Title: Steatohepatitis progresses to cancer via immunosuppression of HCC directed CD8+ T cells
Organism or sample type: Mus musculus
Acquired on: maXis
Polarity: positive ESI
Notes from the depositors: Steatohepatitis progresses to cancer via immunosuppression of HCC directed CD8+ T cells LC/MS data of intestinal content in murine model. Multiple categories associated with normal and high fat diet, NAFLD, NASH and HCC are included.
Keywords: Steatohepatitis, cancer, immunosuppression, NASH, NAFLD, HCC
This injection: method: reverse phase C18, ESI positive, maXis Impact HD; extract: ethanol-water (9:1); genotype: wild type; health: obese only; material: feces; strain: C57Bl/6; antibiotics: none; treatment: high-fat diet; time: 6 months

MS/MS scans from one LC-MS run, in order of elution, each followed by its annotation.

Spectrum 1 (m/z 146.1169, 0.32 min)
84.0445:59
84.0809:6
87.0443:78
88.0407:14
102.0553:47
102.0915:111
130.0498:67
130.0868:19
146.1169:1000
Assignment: The ion is C7H16NO2+. (p = 1.00)

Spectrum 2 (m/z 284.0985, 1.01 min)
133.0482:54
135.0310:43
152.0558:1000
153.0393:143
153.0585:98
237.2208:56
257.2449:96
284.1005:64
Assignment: Likely formula C10H13N5O5 ([M+H]+, ion C10H14N5O5+). Class: Purine nucleosides. (p = 0.91).
Ranked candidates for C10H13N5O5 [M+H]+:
  Guanosine, Nc1nc2c(ncn2C2OC(CO)C(O)C2O)c(=O)[nH]1 26%
  Crotonoside, Nc1nc(O)nc2c1ncn2C1OC(CO)C(O)C1O 5%
  something else 69%

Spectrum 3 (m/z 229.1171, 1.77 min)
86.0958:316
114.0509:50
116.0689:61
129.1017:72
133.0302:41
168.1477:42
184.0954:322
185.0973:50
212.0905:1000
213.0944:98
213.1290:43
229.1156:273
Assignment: Likely formula C10H16N2O4 ([M+H]+, ion C10H17N2O4+). Class: Carboxylic acids and derivatives. (p = 0.91).
Ranked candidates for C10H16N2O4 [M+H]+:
  NC(=O)CCCC(=O)N1CCCC1C(=O)O (in silico) 22%
  CC(CC(N)=O)C(=O)N1CCCC1C(=O)O 5%
  something else 73%

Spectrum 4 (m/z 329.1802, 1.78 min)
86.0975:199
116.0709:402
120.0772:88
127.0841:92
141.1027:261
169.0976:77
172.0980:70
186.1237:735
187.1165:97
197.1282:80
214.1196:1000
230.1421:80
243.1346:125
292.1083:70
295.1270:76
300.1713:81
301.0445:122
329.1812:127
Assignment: Likely formula C14H24N4O5 ([M+H]+, ion C14H25N4O5+). (p = 0.93).
Ranked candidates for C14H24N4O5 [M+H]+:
  Asn-Val-Pro, CC(C)C(NC(=O)C(N)CC(N)=O)C(=O)N1CCCC1C(=O)O 43%
  something else 57%

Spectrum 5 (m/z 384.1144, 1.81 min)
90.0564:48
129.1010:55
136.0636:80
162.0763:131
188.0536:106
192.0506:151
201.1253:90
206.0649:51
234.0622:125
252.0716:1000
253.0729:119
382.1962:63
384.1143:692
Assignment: Level 3: C14H17N5O8 | [M+H]+ | S-N6-succinyladenosine or isomer | O=C(O)CC(Nc1ncnc2c1ncn2C1OC(CO)C(O)C1O)C(=O)O. Compound class: Purine nucleosides.

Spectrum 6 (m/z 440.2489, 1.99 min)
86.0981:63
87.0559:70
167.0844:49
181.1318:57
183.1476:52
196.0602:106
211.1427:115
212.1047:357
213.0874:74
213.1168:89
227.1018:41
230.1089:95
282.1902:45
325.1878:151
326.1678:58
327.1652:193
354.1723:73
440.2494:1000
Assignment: Likely formula C20H33N5O6 ([M+H]+, ion C20H34N5O6+). (p = 0.95)

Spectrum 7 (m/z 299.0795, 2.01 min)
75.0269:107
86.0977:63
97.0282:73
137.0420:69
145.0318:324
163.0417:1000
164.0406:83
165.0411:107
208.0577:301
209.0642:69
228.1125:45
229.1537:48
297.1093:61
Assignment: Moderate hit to 5'-Methylthioinosine, CSCC1OC(n2cnc3c(=O)nc[nH]c32)C(O)C1O; C11H14N4O4S as [M+H]+. The formula is firmer than the structure. Class: Nucleosides, nucleotides, and analogues > 5-deoxyribonucleosides.

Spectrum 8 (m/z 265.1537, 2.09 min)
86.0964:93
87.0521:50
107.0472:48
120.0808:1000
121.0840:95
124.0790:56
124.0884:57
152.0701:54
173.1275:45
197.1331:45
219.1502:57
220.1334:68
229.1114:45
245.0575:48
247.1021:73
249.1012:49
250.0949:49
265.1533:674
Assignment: Likely formula C14H20N2O3 ([M+H]+, ion C14H21N2O3+). Class: Carboxylic acids and derivatives. (p = 0.93).
Ranked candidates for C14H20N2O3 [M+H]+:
  Phenylalanylvaline, CC(C)C(NC(=O)C(N)Cc1ccccc1)C(=O)O 22%
  something else 78%

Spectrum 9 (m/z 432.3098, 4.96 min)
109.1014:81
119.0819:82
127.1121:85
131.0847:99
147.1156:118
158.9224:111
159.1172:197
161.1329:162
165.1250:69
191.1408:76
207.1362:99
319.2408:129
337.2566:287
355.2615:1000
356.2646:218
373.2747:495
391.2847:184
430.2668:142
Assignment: The ion is C26H42NO4+. (p = 0.96)

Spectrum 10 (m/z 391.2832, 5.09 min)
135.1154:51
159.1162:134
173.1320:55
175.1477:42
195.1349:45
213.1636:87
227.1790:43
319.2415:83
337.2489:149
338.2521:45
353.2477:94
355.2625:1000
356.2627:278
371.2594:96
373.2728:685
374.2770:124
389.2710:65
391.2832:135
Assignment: Level 3: C24H40O5 | [M+H-H2O]+ | cholic acid or isomer | CC(CCC(=O)O)C1CCC2C3C(O)CC4CC(O)CCC4(C)C3CC(O)C12C. Class: Steroids and steroid derivatives.

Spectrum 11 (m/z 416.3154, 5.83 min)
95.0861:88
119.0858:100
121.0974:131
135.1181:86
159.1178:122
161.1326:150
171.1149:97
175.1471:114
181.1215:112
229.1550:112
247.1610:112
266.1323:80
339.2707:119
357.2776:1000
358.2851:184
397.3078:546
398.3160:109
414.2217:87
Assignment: The ion is C26H42NO3+. (p = 0.90)

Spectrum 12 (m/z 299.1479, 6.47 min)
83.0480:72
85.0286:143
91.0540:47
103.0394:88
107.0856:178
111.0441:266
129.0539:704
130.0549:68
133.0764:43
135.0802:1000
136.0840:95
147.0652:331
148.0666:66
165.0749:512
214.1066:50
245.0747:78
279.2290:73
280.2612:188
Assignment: Likely formula C15H22O6 ([M+H]+, ion C15H23O6+). (p = 0.93).
Ranked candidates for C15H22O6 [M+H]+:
  Cc1ccc(C2OCC(O)C(C(O)C(O)CO)O2)cc1C 17%
  Cc1ccc(C2OC(CO)C(O)C(C(O)CO)O2)cc1C 8%
  Cc1ccc(C2OCC(O)C(C(O)C(O)CO)O2)c(C)c1 6%
  something else 69%

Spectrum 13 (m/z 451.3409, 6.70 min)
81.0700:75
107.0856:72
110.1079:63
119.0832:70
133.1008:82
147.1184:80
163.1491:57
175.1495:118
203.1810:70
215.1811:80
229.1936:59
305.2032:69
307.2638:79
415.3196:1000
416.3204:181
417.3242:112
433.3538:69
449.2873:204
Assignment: The ion is C27H47O5+. Class: Steroids and steroid derivatives. (p = 0.92)

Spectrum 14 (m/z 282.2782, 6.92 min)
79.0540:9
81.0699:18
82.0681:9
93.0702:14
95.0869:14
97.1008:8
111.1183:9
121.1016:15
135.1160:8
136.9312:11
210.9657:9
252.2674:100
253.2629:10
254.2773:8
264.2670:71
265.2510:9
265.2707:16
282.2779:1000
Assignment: The ion is C18H36NO+. (p = 1.00)

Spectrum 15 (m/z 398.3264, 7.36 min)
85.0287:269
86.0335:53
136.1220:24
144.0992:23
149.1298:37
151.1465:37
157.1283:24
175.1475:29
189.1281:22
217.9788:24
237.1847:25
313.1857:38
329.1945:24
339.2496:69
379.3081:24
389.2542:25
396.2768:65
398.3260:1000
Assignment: The ion is C23H44NO4+. Class: Fatty Acyls. (p = 0.91)

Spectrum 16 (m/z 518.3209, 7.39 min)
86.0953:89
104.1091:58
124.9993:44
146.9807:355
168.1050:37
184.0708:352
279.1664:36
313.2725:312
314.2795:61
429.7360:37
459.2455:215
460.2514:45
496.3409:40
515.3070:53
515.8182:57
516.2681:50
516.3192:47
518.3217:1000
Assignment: The ion is C24H50NNaO7P+. Class: Glycerophospholipids. (p = 0.99)

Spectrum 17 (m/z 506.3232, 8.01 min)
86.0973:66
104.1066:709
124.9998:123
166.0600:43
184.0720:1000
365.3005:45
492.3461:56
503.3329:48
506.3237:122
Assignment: Fragments are those of a lysophosphatidylcholine. Mass fits LPC 17:2, C25H48NO7P, as [M+H]+.

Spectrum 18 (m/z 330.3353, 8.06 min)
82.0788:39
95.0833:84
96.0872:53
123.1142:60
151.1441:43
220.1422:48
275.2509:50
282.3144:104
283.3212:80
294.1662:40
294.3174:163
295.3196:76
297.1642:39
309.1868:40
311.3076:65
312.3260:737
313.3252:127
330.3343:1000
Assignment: The ion is C20H44NO2+. (p = 0.92)

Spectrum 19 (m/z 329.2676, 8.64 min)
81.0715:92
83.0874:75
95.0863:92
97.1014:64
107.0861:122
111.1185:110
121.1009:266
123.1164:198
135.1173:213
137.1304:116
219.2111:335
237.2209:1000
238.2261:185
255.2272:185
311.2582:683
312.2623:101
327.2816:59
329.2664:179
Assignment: The ion is C19H37O4+. (p = 1.00)

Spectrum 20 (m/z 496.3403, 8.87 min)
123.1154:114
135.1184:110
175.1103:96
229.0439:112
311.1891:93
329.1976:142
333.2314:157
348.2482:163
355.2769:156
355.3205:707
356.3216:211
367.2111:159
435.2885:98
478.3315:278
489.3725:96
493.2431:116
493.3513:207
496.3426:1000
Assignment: lysophosphatidylethanolamine; LPE 19:0; C24H50NO7P; [M+H]+. The spectrum gives chain length, not branching or attachment site.

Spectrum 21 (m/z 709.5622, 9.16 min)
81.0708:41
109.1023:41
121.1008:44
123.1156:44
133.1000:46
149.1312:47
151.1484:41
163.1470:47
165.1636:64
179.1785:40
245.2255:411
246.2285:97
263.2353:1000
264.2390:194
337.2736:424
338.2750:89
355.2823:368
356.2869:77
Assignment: The ion is C42H77O8+. (p = 1.00)

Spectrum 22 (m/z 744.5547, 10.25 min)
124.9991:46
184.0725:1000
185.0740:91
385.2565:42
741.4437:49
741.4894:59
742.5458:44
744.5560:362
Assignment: The ion is C41H79NO8P+. Class: Glycerophospholipids. (p = 1.00)

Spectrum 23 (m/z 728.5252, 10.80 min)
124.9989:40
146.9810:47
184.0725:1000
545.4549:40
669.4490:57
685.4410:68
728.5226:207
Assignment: [M+H]+ of PC 32:3, C40H74NO8P. (p = 0.93)

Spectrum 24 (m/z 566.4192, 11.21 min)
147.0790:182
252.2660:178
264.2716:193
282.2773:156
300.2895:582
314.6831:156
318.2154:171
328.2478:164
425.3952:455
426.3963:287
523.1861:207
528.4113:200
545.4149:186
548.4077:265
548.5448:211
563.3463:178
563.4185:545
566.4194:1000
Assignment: lysophosphatidylethanolamine; LPE 24:0; C29H60NO7P; [M+H]+.

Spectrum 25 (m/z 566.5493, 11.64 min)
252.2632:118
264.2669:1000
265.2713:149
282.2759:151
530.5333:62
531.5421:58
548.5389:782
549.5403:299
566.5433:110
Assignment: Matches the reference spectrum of Cer 18:1;O2/18:0: C36H71NO3, ion [M+H]+. Double-bond positions are not determined. Class: ceramide.

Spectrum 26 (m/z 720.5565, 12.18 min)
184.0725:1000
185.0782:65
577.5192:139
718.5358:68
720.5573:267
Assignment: [M+H]+ of PC 31:0, C39H78NO8P. (p = 0.98)

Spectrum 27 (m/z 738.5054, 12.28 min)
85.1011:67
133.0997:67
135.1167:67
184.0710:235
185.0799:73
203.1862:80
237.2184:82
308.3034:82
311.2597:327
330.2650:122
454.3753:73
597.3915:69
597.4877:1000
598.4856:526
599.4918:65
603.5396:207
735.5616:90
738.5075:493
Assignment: The ion is C41H73NO8P+. Class: Glycerophospholipids. (p = 0.99)

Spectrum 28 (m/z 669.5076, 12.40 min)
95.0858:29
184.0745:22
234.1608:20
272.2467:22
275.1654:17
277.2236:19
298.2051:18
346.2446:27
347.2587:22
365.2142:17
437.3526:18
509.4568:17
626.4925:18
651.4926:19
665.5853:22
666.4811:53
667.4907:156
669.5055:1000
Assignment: Unknown.

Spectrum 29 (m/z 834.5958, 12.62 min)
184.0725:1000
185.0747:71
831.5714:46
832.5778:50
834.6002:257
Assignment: Level 3: PC 40:6 | C48H84NO8P | [M+H]+.
